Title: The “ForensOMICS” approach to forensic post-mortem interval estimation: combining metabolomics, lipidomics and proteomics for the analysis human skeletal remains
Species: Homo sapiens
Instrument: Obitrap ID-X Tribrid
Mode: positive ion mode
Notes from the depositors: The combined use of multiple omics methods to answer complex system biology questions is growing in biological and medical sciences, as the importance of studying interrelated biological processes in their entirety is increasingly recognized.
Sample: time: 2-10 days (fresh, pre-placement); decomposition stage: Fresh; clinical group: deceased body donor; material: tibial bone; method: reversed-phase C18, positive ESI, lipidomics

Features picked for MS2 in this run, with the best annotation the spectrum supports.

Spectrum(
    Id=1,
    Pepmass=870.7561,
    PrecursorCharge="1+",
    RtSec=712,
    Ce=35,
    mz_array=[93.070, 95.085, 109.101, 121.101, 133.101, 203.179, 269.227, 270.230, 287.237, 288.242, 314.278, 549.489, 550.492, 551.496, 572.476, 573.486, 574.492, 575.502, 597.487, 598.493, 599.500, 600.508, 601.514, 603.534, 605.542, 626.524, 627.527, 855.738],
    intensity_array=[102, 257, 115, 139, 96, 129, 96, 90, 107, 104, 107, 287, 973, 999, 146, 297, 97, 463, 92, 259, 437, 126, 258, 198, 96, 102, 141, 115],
    label=["C7H9+", "C7H11+", "C8H13+", "C9H13+", "", "C15H23+", "C20H29+", "", "C20H31O+", "", "", "C35H65O4+", "", "", "", "C37H65O4+", "", "C37H67O4+", "C39H65O4+", "", "", "", "", "C39H71O4+", "", "", "", ""]
)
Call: triacylglycerol; TG 52:5; C55H96O6; [M+NH4]+.

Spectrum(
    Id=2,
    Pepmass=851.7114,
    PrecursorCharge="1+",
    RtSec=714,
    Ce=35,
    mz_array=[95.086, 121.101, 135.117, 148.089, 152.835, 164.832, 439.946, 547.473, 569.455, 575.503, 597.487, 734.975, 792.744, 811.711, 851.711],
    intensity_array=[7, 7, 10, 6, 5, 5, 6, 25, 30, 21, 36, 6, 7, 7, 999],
    label=["C7H11+", "C9H13+", "C10H15+", "C10H12O+•", "", "", "", "C35H63O4+", "", "", "", "", "", "", "precursor"]
)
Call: C53H96NaO6+; most likely C53H96O6 as [M+Na]+. No structure assigned. Class: Glycerolipids.

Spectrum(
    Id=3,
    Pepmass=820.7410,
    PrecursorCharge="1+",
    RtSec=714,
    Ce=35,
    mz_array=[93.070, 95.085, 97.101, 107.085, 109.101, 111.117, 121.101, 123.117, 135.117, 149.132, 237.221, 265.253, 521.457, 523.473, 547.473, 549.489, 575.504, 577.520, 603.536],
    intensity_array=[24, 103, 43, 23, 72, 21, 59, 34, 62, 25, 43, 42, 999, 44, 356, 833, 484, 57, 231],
    label=["", "C7H11+", "C7H13+", "", "C8H13+", "", "C9H13+", "", "C10H15+", "", "C16H29O+", "C18H33O+", "C33H61O4+", "C33H63O4+", "C35H63O4+", "C35H65O4+", "C37H67O4+", "C37H69O4+", "C39H71O4+"]
)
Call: Level 3: TG 48:2 | C51H94O6 | [M+NH4]+. Only the total of carbons and double bonds is known.

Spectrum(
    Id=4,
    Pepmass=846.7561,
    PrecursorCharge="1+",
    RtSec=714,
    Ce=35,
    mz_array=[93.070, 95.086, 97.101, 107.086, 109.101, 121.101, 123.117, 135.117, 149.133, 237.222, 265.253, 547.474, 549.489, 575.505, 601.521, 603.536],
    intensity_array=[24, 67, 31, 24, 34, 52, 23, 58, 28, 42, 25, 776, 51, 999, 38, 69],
    label=["", "C7H11+", "", "", "", "C9H13+", "", "C10H15+", "", "C16H29O+", "", "C35H63O4+", "C35H65O4+", "C37H67O4+", "", "C39H71O4+"]
)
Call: triacylglycerol; TG 50:3; C53H96O6; [M+NH4]+. Sum composition; the individual chains are not resolved.

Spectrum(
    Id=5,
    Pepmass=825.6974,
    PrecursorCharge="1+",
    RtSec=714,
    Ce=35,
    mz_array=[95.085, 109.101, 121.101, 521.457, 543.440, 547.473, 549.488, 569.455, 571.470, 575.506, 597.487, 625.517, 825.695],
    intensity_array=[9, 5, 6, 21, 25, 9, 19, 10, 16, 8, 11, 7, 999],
    label=["C7H11+", "C8H13+", "C9H13+", "C33H61O4+", "", "C35H63O4+", "C35H65O4+", "C35H62NaO4+", "", "C37H67O4+", "C37H66NaO4+", "C39H70NaO4+", "precursor"]
)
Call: C51H94NaO6+; most likely C51H94O6 as [M+Na]+. No structure assigned. Class: Glycerolipids.

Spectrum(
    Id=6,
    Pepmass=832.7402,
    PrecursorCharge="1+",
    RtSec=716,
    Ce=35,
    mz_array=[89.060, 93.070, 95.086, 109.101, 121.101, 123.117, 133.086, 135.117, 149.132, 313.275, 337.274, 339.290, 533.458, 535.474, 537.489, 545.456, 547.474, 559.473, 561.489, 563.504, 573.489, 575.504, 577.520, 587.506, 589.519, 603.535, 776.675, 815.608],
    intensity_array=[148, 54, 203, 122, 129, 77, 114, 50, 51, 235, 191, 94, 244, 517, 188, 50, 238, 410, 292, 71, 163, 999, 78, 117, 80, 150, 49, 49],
    label=["", "C7H9+", "C7H11+", "C8H13+", "C9H13+", "C9H15+", "", "C10H15+", "C11H17+", "C19H37O3+", "C21H37O3+", "C21H39O3+", "C34H61O4+", "C34H63O4+", "C34H65O4+", "C35H61O4+", "C35H63O4+", "C36H63O4+", "C36H65O4+", "C36H67O4+", "C37H65O4+", "C37H67O4+", "C37H69O4+", "", "C38H69O4+", "C39H71O4+", "C48H90NO6+ (C4H8 lost)", ""]
)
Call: Lipid: TG 49:3 (C52H94O6, [M+NH4]+).

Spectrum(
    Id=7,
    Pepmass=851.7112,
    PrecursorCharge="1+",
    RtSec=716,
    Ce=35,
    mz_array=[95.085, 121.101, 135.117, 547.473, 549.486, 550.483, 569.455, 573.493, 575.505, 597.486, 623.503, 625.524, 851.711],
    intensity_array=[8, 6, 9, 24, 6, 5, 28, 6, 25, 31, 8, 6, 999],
    label=["C7H11+", "C9H13+", "C10H15+", "C35H63O4+", "", "", "", "", "C37H67O4+", "", "C39H68NaO4+", "", "precursor"]
)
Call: C53H96NaO6+; most likely C53H96O6 as [M+Na]+. No structure assigned. Class: Glycerolipids.

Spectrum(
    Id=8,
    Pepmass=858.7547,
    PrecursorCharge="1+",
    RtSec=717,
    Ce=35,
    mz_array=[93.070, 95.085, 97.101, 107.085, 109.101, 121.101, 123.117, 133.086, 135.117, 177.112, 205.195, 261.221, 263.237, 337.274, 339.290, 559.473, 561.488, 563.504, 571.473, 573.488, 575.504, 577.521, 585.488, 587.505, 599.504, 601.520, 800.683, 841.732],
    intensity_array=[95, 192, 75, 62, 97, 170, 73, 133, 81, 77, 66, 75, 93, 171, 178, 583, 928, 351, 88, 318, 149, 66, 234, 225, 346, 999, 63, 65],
    label=["C7H9+", "C7H11+", "C7H13+", "C8H11+", "C8H13+", "C9H13+", "C9H15+", "", "C10H15+", "", "C15H25+", "C18H29O+", "C18H31O+", "C21H37O3+", "C21H39O3+", "C36H63O4+", "C36H65O4+", "C36H67O4+", "C37H63O4+", "C37H65O4+", "C37H67O4+", "C37H69O4+", "C38H65O4+", "C38H67O4+", "C39H67O4+", "C39H69O4+", "", "C54H97O6+ (NH3 lost)"]
)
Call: Level 3: TG 51:4 | C54H96O6 | [M+NH4]+.

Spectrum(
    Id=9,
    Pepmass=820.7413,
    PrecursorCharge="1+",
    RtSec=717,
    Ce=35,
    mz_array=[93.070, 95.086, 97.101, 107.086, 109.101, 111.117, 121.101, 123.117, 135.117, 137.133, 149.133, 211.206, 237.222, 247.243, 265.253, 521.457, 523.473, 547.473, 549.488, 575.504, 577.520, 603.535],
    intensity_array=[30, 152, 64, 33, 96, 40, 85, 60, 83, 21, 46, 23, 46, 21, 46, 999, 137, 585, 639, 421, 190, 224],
    label=["", "C7H11+", "C7H13+", "", "C8H13+", "", "C9H13+", "C9H15+", "C10H15+", "", "C11H17+", "", "C16H29O+", "", "C18H33O+", "C33H61O4+", "C33H63O4+", "C35H63O4+", "C35H65O4+", "C37H67O4+", "C37H69O4+", "C39H71O4+"]
)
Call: Lipid: TG 48:2 (C51H94O6, [M+NH4]+).

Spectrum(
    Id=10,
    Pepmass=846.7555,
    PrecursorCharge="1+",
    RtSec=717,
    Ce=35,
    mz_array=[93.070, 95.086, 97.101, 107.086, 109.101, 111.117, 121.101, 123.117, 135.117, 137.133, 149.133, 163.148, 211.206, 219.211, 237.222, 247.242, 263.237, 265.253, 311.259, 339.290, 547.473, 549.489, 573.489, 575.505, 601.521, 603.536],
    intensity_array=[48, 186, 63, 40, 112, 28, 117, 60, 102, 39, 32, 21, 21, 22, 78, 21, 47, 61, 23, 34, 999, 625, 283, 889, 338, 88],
    label=["C7H9+", "C7H11+", "C7H13+", "C8H11+", "C8H13+", "", "C9H13+", "C9H15+", "C10H15+", "", "", "", "", "", "C16H29O+", "", "C18H31O+", "C18H33O+", "", "", "C35H63O4+", "C35H65O4+", "C37H65O4+", "C37H67O4+", "C39H69O4+", "C39H71O4+"]
)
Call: [M+NH4]+ of TG 50:3, C53H96O6 (rule-based lipid annotation). Sum composition; the individual chains are not resolved.

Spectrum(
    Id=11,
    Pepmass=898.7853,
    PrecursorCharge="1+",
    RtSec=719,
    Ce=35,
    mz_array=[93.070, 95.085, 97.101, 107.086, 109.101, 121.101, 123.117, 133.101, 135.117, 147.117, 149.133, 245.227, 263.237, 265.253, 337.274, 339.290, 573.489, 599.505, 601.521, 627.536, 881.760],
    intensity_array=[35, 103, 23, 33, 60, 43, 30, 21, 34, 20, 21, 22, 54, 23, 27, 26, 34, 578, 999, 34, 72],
    label=["", "C7H11+", "", "", "C8H13+", "C9H13+", "", "", "", "", "", "", "C18H31O+", "", "", "", "", "C39H67O4+", "C39H69O4+", "", "C57H101O6+ (NH3 lost)"]
)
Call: triacylglycerol; TG 54:5; C57H100O6; [M+NH4]+.

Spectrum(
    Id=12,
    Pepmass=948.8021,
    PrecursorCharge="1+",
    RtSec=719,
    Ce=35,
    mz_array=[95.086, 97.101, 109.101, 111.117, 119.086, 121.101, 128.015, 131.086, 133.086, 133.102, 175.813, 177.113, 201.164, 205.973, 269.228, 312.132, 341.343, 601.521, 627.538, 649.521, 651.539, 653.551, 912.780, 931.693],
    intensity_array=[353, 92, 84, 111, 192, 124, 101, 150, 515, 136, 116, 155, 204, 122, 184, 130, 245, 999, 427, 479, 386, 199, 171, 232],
    label=["C7H11+", "C7H13+", "C8H13+", "C8H15+", "C9H11+", "C9H13+", "", "C10H11+", "", "", "", "", "C15H21+", "", "", "", "", "C39H69O4+", "C44H69NO+•", "C43H69O4+", "", "C43H73O4+", "C61H102NO4+ (2 H2O lost)", ""]
)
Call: The ion is C61H106NO6+. Class: Glycerolipids.

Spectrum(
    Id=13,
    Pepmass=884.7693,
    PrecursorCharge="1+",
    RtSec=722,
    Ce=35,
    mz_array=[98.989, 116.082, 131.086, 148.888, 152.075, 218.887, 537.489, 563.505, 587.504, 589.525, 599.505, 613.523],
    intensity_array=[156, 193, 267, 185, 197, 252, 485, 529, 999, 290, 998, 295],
    label=["", "", "C10H11+", "", "", "", "C34H65O4+", "C36H67O4+", "C38H67O4+", "", "C39H67O4+", ""]
)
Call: C56H102NO6+; most likely C56H98O6 as [M+NH4]+. No structure assigned. Class: Glycerolipids.

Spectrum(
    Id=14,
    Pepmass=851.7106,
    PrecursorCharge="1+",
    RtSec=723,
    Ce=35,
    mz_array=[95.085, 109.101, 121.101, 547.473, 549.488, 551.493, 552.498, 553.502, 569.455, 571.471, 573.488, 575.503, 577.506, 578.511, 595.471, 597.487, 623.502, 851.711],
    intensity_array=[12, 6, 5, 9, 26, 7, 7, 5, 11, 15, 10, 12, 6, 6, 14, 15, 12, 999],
    label=["C7H11+", "C8H13+", "C9H13+", "C35H63O4+", "C35H65O4+", "", "", "", "", "", "C37H65O4+", "", "", "", "C37H64NaO4+", "", "C39H68NaO4+", "precursor"]
)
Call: C53H96NaO6+; most likely C53H96O6 as [M+Na]+. No structure assigned. Class: Glycerolipids.

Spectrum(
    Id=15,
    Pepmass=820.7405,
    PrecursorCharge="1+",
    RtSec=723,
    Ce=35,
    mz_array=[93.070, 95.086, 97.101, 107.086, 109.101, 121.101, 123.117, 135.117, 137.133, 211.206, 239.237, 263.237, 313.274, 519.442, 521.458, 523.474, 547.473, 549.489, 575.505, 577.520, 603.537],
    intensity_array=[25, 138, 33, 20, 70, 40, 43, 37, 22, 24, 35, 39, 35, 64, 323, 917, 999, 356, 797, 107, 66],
    label=["", "C7H11+", "", "", "C8H13+", "", "C9H15+", "", "", "", "", "", "", "C33H59O4+", "C33H61O4+", "C33H63O4+", "C35H63O4+", "C35H65O4+", "C37H67O4+", "C37H69O4+", "C39H71O4+"]
)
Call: triacylglycerol; TG 48:2; C51H94O6; [M+NH4]+. Only the total of carbons and double bonds is known.

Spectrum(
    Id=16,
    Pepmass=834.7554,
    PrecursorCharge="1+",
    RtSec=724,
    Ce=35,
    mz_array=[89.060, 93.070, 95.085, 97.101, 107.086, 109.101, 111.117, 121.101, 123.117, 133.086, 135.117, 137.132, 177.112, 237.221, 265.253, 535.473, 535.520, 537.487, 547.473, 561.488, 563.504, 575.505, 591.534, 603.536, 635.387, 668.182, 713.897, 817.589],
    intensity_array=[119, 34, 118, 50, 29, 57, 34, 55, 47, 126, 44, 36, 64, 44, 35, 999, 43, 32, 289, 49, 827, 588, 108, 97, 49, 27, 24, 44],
    label=["", "", "C7H11+", "C7H13+", "", "C8H13+", "", "C9H13+", "C9H15+", "", "C10H15+", "", "", "C16H29O+", "", "C34H63O4+", "", "", "C35H63O4+", "C36H65O4+", "C36H67O4+", "C37H67O4+", "C38H71O4+", "C39H71O4+", "", "", "", ""]
)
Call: Level 3: TG 49:2 | C52H96O6 | [M+NH4]+.

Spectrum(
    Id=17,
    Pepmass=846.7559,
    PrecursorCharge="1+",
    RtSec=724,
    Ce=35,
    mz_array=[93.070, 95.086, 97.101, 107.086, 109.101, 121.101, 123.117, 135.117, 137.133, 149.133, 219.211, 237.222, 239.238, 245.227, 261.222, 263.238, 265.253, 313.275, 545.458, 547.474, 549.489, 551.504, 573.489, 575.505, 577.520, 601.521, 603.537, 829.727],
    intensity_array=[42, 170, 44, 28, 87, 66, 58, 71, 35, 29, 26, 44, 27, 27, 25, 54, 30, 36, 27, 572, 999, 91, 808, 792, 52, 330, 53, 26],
    label=["C7H9+", "C7H11+", "C7H13+", "", "C8H13+", "C9H13+", "C9H15+", "C10H15+", "", "", "", "C16H29O+", "", "", "", "C18H31O+", "", "", "", "C35H63O4+", "C35H65O4+", "C35H67O4+", "C37H65O4+", "C37H67O4+", "C37H69O4+", "C39H69O4+", "C39H71O4+", ""]
)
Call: [M+NH4]+ of TG 50:3, C53H96O6 (rule-based lipid annotation).

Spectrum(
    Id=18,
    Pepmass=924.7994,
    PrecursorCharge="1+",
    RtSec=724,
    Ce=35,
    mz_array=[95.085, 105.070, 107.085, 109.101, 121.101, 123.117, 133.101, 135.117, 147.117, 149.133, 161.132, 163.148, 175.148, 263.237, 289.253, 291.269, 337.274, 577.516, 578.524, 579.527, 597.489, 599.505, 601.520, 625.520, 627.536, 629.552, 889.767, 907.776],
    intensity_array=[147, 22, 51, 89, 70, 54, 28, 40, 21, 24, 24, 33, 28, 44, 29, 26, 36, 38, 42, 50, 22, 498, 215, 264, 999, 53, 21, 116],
    label=["C7H11+", "", "C8H11+", "C8H13+", "C9H13+", "C9H15+", "", "C10H15+", "", "", "", "", "", "C18H31O+", "", "", "", "", "", "", "", "C39H67O4+", "C39H69O4+", "C41H69O4+", "C41H71O4+", "C41H73O4+", "", "C59H103O6+ (NH3 lost)"]
)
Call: [M+NH4]+ of TG 56:6, C59H102O6 (rule-based lipid annotation).

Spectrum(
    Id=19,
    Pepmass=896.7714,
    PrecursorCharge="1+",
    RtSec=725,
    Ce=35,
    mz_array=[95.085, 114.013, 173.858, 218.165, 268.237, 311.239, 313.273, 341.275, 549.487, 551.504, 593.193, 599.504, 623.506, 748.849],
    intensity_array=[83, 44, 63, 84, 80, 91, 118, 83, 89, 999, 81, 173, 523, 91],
    label=["C7H11+", "", "", "", "", "", "C19H37O3+", "", "C35H65O4+", "C35H67O4+", "", "C39H67O4+", "C41H67O4+", ""]
)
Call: Lipid: TG 54:6 (C57H98O6, [M+NH4]+). Sum composition; the individual chains are not resolved.

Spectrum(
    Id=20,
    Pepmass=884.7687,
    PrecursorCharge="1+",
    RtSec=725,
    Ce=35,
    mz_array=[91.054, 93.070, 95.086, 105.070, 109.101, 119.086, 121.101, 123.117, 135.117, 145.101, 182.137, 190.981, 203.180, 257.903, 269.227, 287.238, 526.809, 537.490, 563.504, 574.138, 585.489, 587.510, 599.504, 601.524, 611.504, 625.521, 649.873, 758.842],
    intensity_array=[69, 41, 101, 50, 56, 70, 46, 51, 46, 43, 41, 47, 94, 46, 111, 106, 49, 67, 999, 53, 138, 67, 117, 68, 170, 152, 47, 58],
    label=["C7H7+", "C7H9+", "C7H11+", "C8H9+", "C8H13+", "C9H11+", "C9H13+", "C9H15+", "C10H15+", "C11H13+", "", "", "C15H23+", "", "C20H29+", "C20H31O+", "", "C34H65O4+", "C36H67O4+", "", "C38H65O4+", "", "C39H67O4+", "", "C40H67O4+", "C41H69O4+", "", ""]
)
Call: [M+NH4]+ of TG 53:5, C56H98O6 (rule-based lipid annotation). Sum composition; the individual chains are not resolved.

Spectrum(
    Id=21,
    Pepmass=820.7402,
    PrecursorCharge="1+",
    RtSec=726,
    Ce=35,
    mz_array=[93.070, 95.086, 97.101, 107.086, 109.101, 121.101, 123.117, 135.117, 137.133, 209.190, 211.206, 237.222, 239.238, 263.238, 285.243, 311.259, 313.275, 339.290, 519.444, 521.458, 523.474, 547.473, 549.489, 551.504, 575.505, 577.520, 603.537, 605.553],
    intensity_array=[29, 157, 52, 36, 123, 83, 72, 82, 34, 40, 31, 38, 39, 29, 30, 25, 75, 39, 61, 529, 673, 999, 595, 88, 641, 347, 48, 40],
    label=["", "C7H11+", "C7H13+", "", "C8H13+", "C9H13+", "C9H15+", "C10H15+", "", "", "", "", "", "", "", "", "C19H37O3+", "", "", "C33H61O4+", "C33H63O4+", "C35H63O4+", "C35H65O4+", "C35H67O4+", "C37H67O4+", "C37H69O4+", "C39H71O4+", ""]
)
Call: triacylglycerol; TG 48:2; C51H94O6; [M+NH4]+. Sum composition; the individual chains are not resolved.

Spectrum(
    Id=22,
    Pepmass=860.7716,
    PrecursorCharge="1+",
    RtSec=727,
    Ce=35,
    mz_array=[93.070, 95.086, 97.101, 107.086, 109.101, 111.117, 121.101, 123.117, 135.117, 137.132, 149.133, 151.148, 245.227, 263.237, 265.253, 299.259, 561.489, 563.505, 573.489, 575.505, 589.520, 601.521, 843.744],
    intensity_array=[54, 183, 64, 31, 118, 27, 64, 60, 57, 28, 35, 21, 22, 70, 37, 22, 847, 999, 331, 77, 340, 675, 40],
    label=["C7H9+", "C7H11+", "C7H13+", "", "C8H13+", "", "C9H13+", "C9H15+", "C10H15+", "", "", "", "", "C18H31O+", "", "", "C36H65O4+", "C36H67O4+", "C37H65O4+", "C37H67O4+", "C38H69O4+", "C39H69O4+", ""]
)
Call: triacylglycerol; TG 51:3; C54H98O6; [M+NH4]+.
